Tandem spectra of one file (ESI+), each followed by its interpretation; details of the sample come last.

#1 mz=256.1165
{"msms": {"107.0483": 36,"108.0438": [137, "C6H6NO+"],"122.0593": [67, "C7H8NO+"],"124.0749": [43, "C7H10NO+"],"136.0750": [41, "C8H10NO+"],"150.0541": [229, "C8H8NO2+"],"154.0852": [69, "C8H12NO2+"],"164.0692": [100, "C9H10NO2+ loss of C3H8O3"],"174.1228": 50,"182.0801": [999, "C9H12NO3+ loss of C3H6O2"],"192.0642": [73, "C10H10NO3+ loss of C2H8O2"],"196.0953": [198, "C10H14NO3+ loss of C2H4O2"],"206.0800": 37,"224.0906": [450, "C11H14NO4+ loss of CH4O"],"238.1070": 46,"256.1160": [363, "C12H18NO5+ (precursor)"]}}
ID: Composition C12H18NO5+; not identified further. (p = 1.00). Retention time: 4.4 min.

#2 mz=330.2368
{"msms": {"86.0960": [999, "C5H12N+"],"146.1166": [677, "C7H16NO2+"],"157.1326": [609, "C8H17N2O+"],"185.1273": [243, "C9H17N2O2+"],"217.1535": [102, "C10H21N2O3+"],"249.1101": 37,"295.1162": 62,"313.1266": 36,"330.2402": [93, "C16H32N3O4+ (precursor)"]}}
ID: Likely formula C16H31N3O4 ([M+H]+, ion C16H32N3O4+). Class: Polypeptides. (p = 0.98). Retention time: 4.4 min.

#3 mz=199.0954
{"msms": {"79.0539": [68, "C6H7+"],"81.0695": [46, "C6H9+"],"83.0488": [78, "C5H7O+"],"91.0537": [76, "C7H7+"],"93.0693": [491, "C7H9+"],"95.0486": [65, "C6H7O+"],"95.0850": [976, "C7H11+"],"97.0642": [57, "C6H9O+"],"106.9913": 34,"107.0485": [51, "C7H7O+ loss of C3H8O3"],"107.0848": [67, "C8H11+ loss of C2H4O4"],"109.0640": [42, "C7H9O+ loss of C3H6O3"],"109.1006": 34,"111.0433": [82, "C6H7O2+ loss of C4H8O2"],"111.0797": [103, "C7H11O+ loss of C3H4O3"],"121.0640": [999, "C8H9O+ loss of C2H6O3"],"121.1002": 35,"123.0433": [69, "C7H7O2+ loss of C3H8O2"],"123.0797": [165, "C8H11O+ loss of C2H4O3"],"125.0017": 108,"125.0590": [104, "C7H9O2+ loss of C3H6O2"],"125.0954": [98, "C8H13O+ loss of C2H2O3"],"135.0795": [65, "C9H11O+ loss of CH2O2 + H2O"],"139.0381": [255, "C7H7O3+ loss of C3H8O"],"139.0744": [308, "C8H11O2+ loss of C2H4O2"],"149.0589": [538, "C9H9O2+ loss of CH6O2"],"153.0538": [59, "C8H9O3+ loss of C2H6O"],"153.0900": [157, "C9H13O2+ loss of CH2O2"],"158.0019": 41,"163.0747": [44, "C10H11O2+ loss of 2 H2O"],"167.0328": 62,"167.0693": [433, "C9H11O3+ loss of CH4O"],"181.0848": [266, "C10H13O3+ loss of H2O"],"185.0435": 108,"185.0796": [167, "C9H13O4+ loss of CH2"],"199.0947": [243, "C10H15O4+ (precursor)"]}}
ID: Likely formula C10H14O4 ([M+H]+, ion C10H15O4+). (p = 0.91). Retention time: 4.4 min.

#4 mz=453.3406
{"msms": {"83.0850": [30, "C6H11+"],"100.1112": [348, "C6H14N+"],"111.0431": [25, "C6H7O2+"],"127.0855": [20, "C6H11N2O+"],"128.0695": [37, "C6H10NO2+"],"139.0854": [40, "C7H11N2O+"],"140.0694": [18, "C7H10NO2+"],"182.1525": [101, "C11H20NO+"],"209.1632": [346, "C12H21N2O+"],"210.1472": [314, "C12H20NO2+"],"226.1896": [123, "C12H24N3O+"],"227.1736": [24, "C12H23N2O2+"],"228.1577": [27, "C12H22NO3+"],"308.2670": 14,"326.2777": [63, "C18H36N3O2+"],"335.2416": [17, "C18H31N4O2+"],"336.2256": [108, "C18H30N3O3+"],"417.3193": [19, "C24H41N4O2+ loss of 2 H2O"],"435.3297": [343, "C24H43N4O3+ loss of H2O"],"453.3400": [999, "C24H45N4O4+ (precursor)"]}}
ID: Composition C24H45N4O4+; not identified further. Class: Lactams. (p = 1.00). Retention time: 4.4 min.

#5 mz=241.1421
{"msms": {"83.0488": [86, "C5H7O+"],"93.0694": [74, "C7H9+"],"95.0850": [88, "C7H11+"],"97.0643": [409, "C6H9O+"],"99.0435": [322, "C5H7O2+"],"107.0850": [105, "C8H11+"],"109.1006": [665, "C8H13+"],"111.0434": [118, "C6H7O2+"],"111.0798": [149, "C7H11O+"],"113.0226": [72, "C5H5O3+"],"119.0848": [95, "C9H11+"],"121.0641": [95, "C8H9O+"],"121.1005": [83, "C9H13+"],"125.0590": [156, "C7H9O2+"],"125.0953": [99, "C8H13O+"],"129.0538": [130, "C6H9O3+"],"135.0797": [146, "C9H11O+"],"137.0952": [146, "C9H13O+"],"139.0745": [201, "C8H11O2+"],"145.1004": [105, "C11H13+ loss of C2H8O4"],"147.0796": [84, "C10H11O+ loss of C3H10O3"],"149.0589": 79,"159.1160": [82, "C12H15+ loss of CH6O4"],"163.0746": [111, "C10H11O2+ loss of C3H10O2"],"163.1108": [428, "C11H15O+ loss of C2H6O3"],"165.0900": [94, "C10H13O2+ loss of C3H8O2"],"167.0693": [999, "C9H11O3+ loss of C4H10O"],"177.1264": [109, "C12H17O+ loss of CH2O2 + H2O"],"181.0849": [337, "C10H13O3+ loss of C3H8O"],"181.1195": 67,"185.0798": [238, "C9H13O4+ loss of C4H8"],"195.1001": [73, "C11H15O3+ loss of C2H6O"],"205.1212": [259, "C13H17O2+ loss of 2 H2O"],"209.0790": 67,"223.1318": [352, "C13H19O3+ loss of H2O"],"241.1419": [722, "C13H21O4+ (precursor)"]}}
ID: Likely formula C13H20O4 ([M+H]+, ion C13H21O4+). (p = 0.97). Retention time: 4.6 min.

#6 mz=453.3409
{"msms": {"81.0696": [15, "C6H9+"],"83.0852": [19, "C6H11+"],"86.0960": [19, "C5H12N+"],"89.0592": 20,"93.0694": [25, "C7H9+"],"95.0484": [20, "C6H7O+"],"97.0642": [19, "C6H9O+"],"99.0435": [17, "C5H7O2+"],"100.1115": [270, "C6H14N+"],"101.0592": [15, "C5H9O2+"],"105.0691": [15, "C8H9+"],"107.0848": [38, "C8H11+"],"111.0436": [28, "C6H7O2+"],"119.0851": [16, "C9H11+"],"121.1005": [19, "C9H13+"],"125.0593": [15, "C7H9O2+"],"128.0699": [43, "C6H10NO2+"],"129.0540": [20, "C6H9O3+"],"139.0859": [36, "C7H11N2O+"],"139.1111": [23, "C9H15O+"],"149.0949": [45, "C10H13O+"],"165.0900": [15, "C10H13O2+"],"167.1058": [60, "C10H15O2+"],"173.0952": [16, "C12H13O+"],"182.1527": [79, "C11H20NO+"],"209.1637": [311, "C12H21N2O+"],"210.1476": [237, "C12H20NO2+"],"226.1901": [113, "C12H24N3O+"],"227.1739": [25, "C12H23N2O2+"],"228.1579": [17, "C12H22NO3+"],"326.2784": [53, "C18H36N3O2+"],"336.2267": [83, "C18H30N3O3+"],"371.1494": 17,"435.1657": 37,"435.3310": [343, "C24H43N4O3+ loss of H2O"],"453.3411": [999, "C24H45N4O4+ (precursor)"]}}
ID: Composition C24H45N4O4+; not identified further. (p = 1.00). Retention time: 4.6 min.

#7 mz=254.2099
{"msms": {"98.0594": 36,"101.0590": [999, "C5H9O2+"],"116.0698": [46, "C5H10NO2+"],"118.0854": [847, "C5H12NO2+"],"130.0853": [91, "C6H12NO2+"],"184.1319": [119, "C10H18NO2+ loss of C5H10"],"186.1476": [518, "C10H20NO2+ loss of C5H8"],"254.2097": [859, "C15H28NO2+ (precursor)"]}}
ID: Composition C15H28NO2+; not identified further. (p = 1.00). Retention time: 4.6 min.

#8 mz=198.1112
{"msms": {"91.0536": 34,"96.0801": 38,"110.0594": [110, "C6H8NO+ loss of C4H8O2"],"124.0749": [999, "C7H10NO+ loss of C3H6O2"],"126.9546": 32,"136.1193": 32,"138.0904": [217, "C8H12NO+ loss of C2H4O2"],"144.9651": 34,"166.0852": [165, "C9H12NO2+ loss of CH4O"],"180.1084": 42,"198.1107": [575, "C10H16NO3+ (precursor)"]}}
ID: Likely formula C10H15NO3 ([M+H]+, ion C10H16NO3+). (p = 0.72). Retention time: 4.7 min.

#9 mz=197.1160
{"msms": {"91.0535": [46, "C7H7+"],"93.0692": [103, "C7H9+"],"95.0485": [38, "C6H7O+"],"105.0691": [67, "C8H9+ loss of C3H8O3"],"107.0848": [345, "C8H11+ loss of C3H6O3"],"109.0640": [32, "C7H9O+ loss of C4H8O2"],"109.1004": [38, "C8H13+ loss of C3H4O3"],"119.0847": [40, "C9H11+ loss of C2H6O3"],"121.0639": [43, "C8H9O+ loss of C3H8O2"],"133.1002": [345, "C10H13+ loss of CH2O2 + H2O"],"135.1158": [539, "C10H15+ loss of CH2O3"],"137.0588": [44, "C8H9O2+ loss of C3H8O"],"137.0951": [51, "C9H13O+ loss of C2H4O2"],"151.1107": [52, "C10H15O+ loss of CH2O2"],"161.0950": [284, "C11H13O+ loss of 2 H2O"],"179.1054": [999, "C11H15O2+ loss of H2O"],"197.1158": [983, "C11H17O3+ (precursor)"]}}
ID: C11H16O3, seen as [M+H]+. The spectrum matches Loliolide, C1(=O)C=C2C(C)(C)CC(O)CC2(C)O1 (MSI level 2). (Organoheterocyclic compounds / Benzofurans). Retention time: 4.7 min.

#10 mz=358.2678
{"msms": {"86.0960": [999, "C5H12N+"],"146.0720": 43,"146.1166": [302, "C7H16NO2+"],"185.1637": [715, "C10H21N2O+"],"213.1583": [347, "C11H21N2O2+"],"245.1844": [85, "C12H25N2O3+"],"277.1403": 33,"295.1155": 31,"305.0988": 42,"323.1095": 67,"323.1460": 43,"341.1197": 41,"358.2720": [79, "C18H36N3O4+ (precursor)"]}}
ID: Likely formula C18H35N3O4 ([M+H]+, ion C18H36N3O4+). Class: Polypeptides. (p = 0.94). Retention time: 4.7 min.

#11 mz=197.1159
{"msms": {"81.0695": [50, "C6H9+"],"91.0536": [123, "C7H7+"],"93.0693": [103, "C7H9+"],"95.0484": [60, "C6H7O+"],"95.0848": [43, "C7H11+"],"105.0693": [77, "C8H9+ loss of C3H8O3"],"107.0848": [331, "C8H11+ loss of C3H6O3"],"109.0641": [80, "C7H9O+ loss of C4H8O2"],"109.1005": [72, "C8H13+ loss of C3H4O3"],"119.0847": [71, "C9H11+ loss of C2H6O3"],"121.0639": [89, "C8H9O+ loss of C3H8O2"],"123.0435": [32, "C7H7O2+ loss of C4H10O"],"123.0795": [60, "C8H11O+ loss of C3H6O2"],"133.1003": [324, "C10H13+ loss of CH2O2 + H2O"],"135.1159": [478, "C10H15+ loss of CH2O3"],"137.0588": [164, "C8H9O2+ loss of C3H8O"],"137.0951": [119, "C9H13O+ loss of C2H4O2"],"151.0743": [62, "C9H11O2+ loss of C2H6O"],"151.1108": [79, "C10H15O+ loss of CH2O2"],"161.0950": [284, "C11H13O+ loss of 2 H2O"],"165.0538": 42,"179.0539": 54,"179.1055": [985, "C11H15O2+ loss of H2O"],"197.1157": [999, "C11H17O3+ (precursor)"]}}
ID: C11H16O3, seen as [M+H]+. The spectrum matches Loliolide, CC1(C)CC(O)CC2(C)OC(=O)C=C12 (MSI level 2). (Organoheterocyclic compounds / Benzofurans). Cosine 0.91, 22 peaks. Retention time: 4.8 min.

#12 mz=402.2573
{"msms": {"84.0440": [98, "C4H6NO+"],"86.0960": [720, "C5H12N+"],"98.0594": [90, "C5H8NO+"],"116.0699": [446, "C5H10NO2+"],"117.0539": [100, "C5H9O3+"],"129.0648": [59, "C5H9N2O2+"],"146.1166": [211, "C7H16NO2+"],"184.1321": [190, "C10H18NO2+"],"197.1272": [245, "C10H17N2O2+"],"211.1428": [397, "C11H19N2O2+"],"229.1533": [999, "C11H21N2O3+"],"239.1375": [141, "C12H19N2O3+"],"257.1479": [412, "C12H21N2O4+"],"271.1633": [278, "C13H23N2O4+"],"289.1726": 32,"321.1311": 38,"349.1251": 39,"367.1358": 52,"402.2617": [121, "C19H36N3O6+ (precursor)"]}}
ID: Likely formula C19H35N3O6 ([M+H]+, ion C19H36N3O6+). Class: Polypeptides. (p = 0.98). Retention time: 4.8 min.

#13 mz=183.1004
{"msms": {"79.0539": [49, "C6H7+"],"81.0695": [106, "C6H9+"],"85.0644": 31,"90.9471": 45,"91.0537": [42, "C7H7+ loss of C3H8O3"],"93.0693": [57, "C7H9+ loss of C3H6O3"],"95.0486": [64, "C6H7O+ loss of C4H8O2"],"95.0849": [337, "C7H11+ loss of C3H4O3"],"97.0642": [46, "C6H9O+ loss of C4H6O2"],"99.0798": [42, "C6H11O+ loss of C4H4O2"],"105.0692": [170, "C8H9+ loss of C2H6O3"],"107.0847": [49, "C8H11+ loss of C2H4O3"],"109.0641": [243, "C7H9O+ loss of C3H6O2"],"109.1004": [112, "C8H13+ loss of C2H2O3"],"113.0589": 31,"113.9629": 503,"119.0847": [81, "C9H11+ loss of CH2O2 + H2O"],"121.1005": 34,"123.0435": [67, "C7H7O2+ loss of C3H8O"],"123.0796": [999, "C8H11O+ loss of C2H4O2"],"123.1157": 42,"131.9734": 277,"133.0639": [79, "C9H9O+ loss of CH6O2"],"137.0588": [45, "C8H9O2+ loss of C2H6O"],"137.0952": [177, "C9H13O+ loss of CH2O2"],"141.9577": 96,"151.0384": 39,"151.0745": [233, "C9H11O2+ loss of CH4O"],"154.9893": 51,"159.9682": 150,"165.0900": [134, "C10H13O2+ loss of H2O"],"183.1004": [400, "C10H15O3+ (precursor)"]}}
ID: Composition C10H15O3+; not identified further. (p = 0.98). Retention time: 4.8 min.

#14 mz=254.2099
{"msms": {"84.0804": [143, "C5H10N+"],"86.0595": [90, "C4H8NO+"],"98.0596": 33,"100.0751": 29,"101.0591": [890, "C5H9O2+"],"116.0699": [56, "C5H10NO2+"],"118.0855": [761, "C5H12NO2+"],"124.0751": [36, "C7H10NO+"],"130.0854": [105, "C6H12NO2+"],"148.0746": 27,"152.1059": 29,"154.1217": [169, "C9H16NO+"],"180.1009": 30,"184.1321": [126, "C10H18NO2+ loss of C5H10"],"186.1478": [461, "C10H20NO2+ loss of C5H8"],"194.0810": 33,"194.1167": 27,"222.0760": 44,"222.1125": 40,"236.1257": 49,"237.1115": 27,"254.2101": [999, "C15H28NO2+ (precursor)"]}}
ID: Composition C15H28NO2+; not identified further. (p = 1.00). Retention time: 4.9 min.

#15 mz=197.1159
{"msms": {"79.0539": [46, "C6H7+"],"81.0695": [76, "C6H9+"],"91.0537": [88, "C7H7+"],"93.0693": [139, "C7H9+"],"95.0485": [200, "C6H7O+"],"95.0849": [147, "C7H11+"],"99.0437": [31, "C5H7O2+ loss of C6H10O"],"105.0694": [104, "C8H9+ loss of C3H8O3"],"107.0848": [247, "C8H11+ loss of C3H6O3"],"109.0642": [117, "C7H9O+ loss of C4H8O2"],"109.1005": [146, "C8H13+ loss of C3H4O3"],"113.0592": [31, "C6H9O2+ loss of C5H8O"],"113.9630": 32,"119.0487": [45, "C8H7O+ loss of C3H10O2"],"119.0847": [140, "C9H11+ loss of C2H6O3"],"121.0640": [60, "C8H9O+ loss of C3H8O2"],"121.1006": 30,"123.0434": [47, "C7H7O2+ loss of C4H10O"],"123.0796": [242, "C8H11O+ loss of C3H6O2"],"123.1159": [106, "C9H15+ loss of C2H2O3"],"133.1003": [277, "C10H13+ loss of CH2O2 + H2O"],"135.1159": [345, "C10H15+ loss of CH2O3"],"137.0591": [169, "C8H9O2+ loss of C3H8O"],"137.0952": [555, "C9H13O+ loss of C2H4O2"],"139.0744": 37,"141.0537": 39,"151.0747": [80, "C9H11O2+ loss of C2H6O"],"151.1108": [149, "C10H15O+ loss of CH2O2"],"155.0691": 32,"161.0951": [241, "C11H13O+ loss of 2 H2O"],"165.0737": 30,"165.0900": 62,"179.0522": 48,"179.0713": 41,"179.1055": [999, "C11H15O2+ loss of H2O"],"197.1159": [827, "C11H17O3+ (precursor)"]}}
ID: Level 3: C11H16O3 | [M+H]+ | Loliolide or isomer | O1C(=O)C=C2C(C)(C)CC(O)CC12C. Belongs to Benzofurans. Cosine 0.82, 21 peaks. Retention time: 4.9 min.

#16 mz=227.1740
{"msms": {"85.0280": [55, "C4H5O2+"],"86.0960": [999, "C5H12N+"],"93.0693": [90, "C7H9+"],"95.0486": [71, "C6H7O+"],"95.0850": [54, "C7H11+"],"97.0643": [60, "C6H9O+"],"99.0434": [81, "C5H7O2+"],"100.1115": [131, "C6H14N+"],"107.0848": [178, "C8H11+"],"109.0642": [70, "C7H9O+"],"114.0906": [116, "C6H12NO+"],"121.0640": [92, "C8H9O+"],"121.1003": [97, "C9H13+"],"123.0795": [96, "C8H11O+"],"125.0590": [54, "C7H9O2+"],"135.0798": [81, "C9H11O+ loss of C3H12N2O"],"139.0743": [58, "C8H11O2+ loss of C4H12N2"],"143.1169": [104, "C7H15N2O+ loss of C5H8O"],"149.0588": 139,"149.0952": [157, "C10H13O+ loss of C2H10N2O"],"153.0540": 51,"154.1580": [179, "C10H20N+ loss of C2H3NO2"],"163.1112": [50, "C11H15O+ loss of CH8N2O"],"167.0693": 185,"167.1056": [124, "C10H15O2+ loss of C2H8N2"],"177.0901": 114,"181.0846": 66,"181.1209": [53, "C11H17O2+ loss of CH6N2"],"182.1528": [341, "C11H20NO+ loss of CH3NO"],"195.0635": 61,"195.0999": 62,"199.1792": [163, "C11H23N2O+ loss of CO"],"209.0798": 54,"209.1154": 89,"209.1420": 61,"227.1741": [824, "C12H23N2O2+ (precursor)"]}}
ID: Likely formula C12H22N2O2 ([M+H]+, ion C12H23N2O2+). Class: Carboxylic acids and derivatives. (p = 0.97). Retention time: 4.9 min.
Chance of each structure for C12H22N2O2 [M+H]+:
- 0.31 Cyclo(L-leucyl-leucyl), CC(C)CC1NC(=O)C(CC(C)C)NC1=O
- 0.10 Cyclo-(Leu-Ile), CCC(C)C1N=C(O)C(CC(C)C)N=C1O
- 0.03 cyclo(L-isoleucyl-isoleucyl), CCC(C)C1NC(=O)C(C(C)CC)NC1=O
- 0.56 something else

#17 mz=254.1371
{"msms": {"101.0590": [74, "C5H9O2+"],"118.0855": [65, "C5H12NO2+"],"133.0639": 40,"134.0955": 35,"138.0540": [82, "C7H8NO2+"],"162.0903": [166, "C10H12NO+ loss of C3H8O3"],"176.1058": [163, "C11H14NO+ loss of C2H6O3"],"186.0901": [43, "C12H12NO+ loss of CH8O3"],"186.1477": 38,"204.1007": [84, "C12H14NO2+ loss of CH6O2"],"222.1109": 39,"236.1267": [999, "C13H18NO3+ loss of H2O"],"254.1370": [316, "C13H20NO4+ (precursor)"]}}
ID: Likely formula C13H19NO4 ([M+H]+, ion C13H20NO4+). (p = 0.98). Retention time: 5.0 min.

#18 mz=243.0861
{"msms": {"109.0640": 7,"119.0849": 8,"123.0794": 11,"137.0952": 8,"145.0753": 6,"147.0797": 10,"151.0744": 11,"165.0900": 16,"169.0847": 6,"172.0858": [159, "C10H10N3+ loss of C2HNO2"],"174.1014": 11,"183.1005": 33,"190.0961": 8,"193.0844": 12,"198.0647": [21, "C11H8N3O+ loss of CH3NO"],"200.0806": [29, "C11H10N3O+ loss of HNCO"],"216.0755": [155, "C11H10N3O2+ loss of HCN"],"218.0912": 10,"225.1097": 7,"243.0862": [999, "C12H11N4O2+ (precursor)"]}}
ID: Tentative: lumichrome (C12H10N4O2, [M+H]+), Cc1cc2nc3nc(O)nc(O)c3nc2cc1C, or a close isomer. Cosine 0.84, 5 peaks. Retention time: 5.1 min.

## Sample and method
Source given for the study: environmental samples
Acquired on: Q Exactive
Run details: bloom: 3; extract: PPL solid-phase extraction; setting: BEAST 2018 mesocosm experiment; material: seawater dissolved organic matter
Study: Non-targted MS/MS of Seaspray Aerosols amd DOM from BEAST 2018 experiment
Tags: DOM, Seaspray, Aerosol
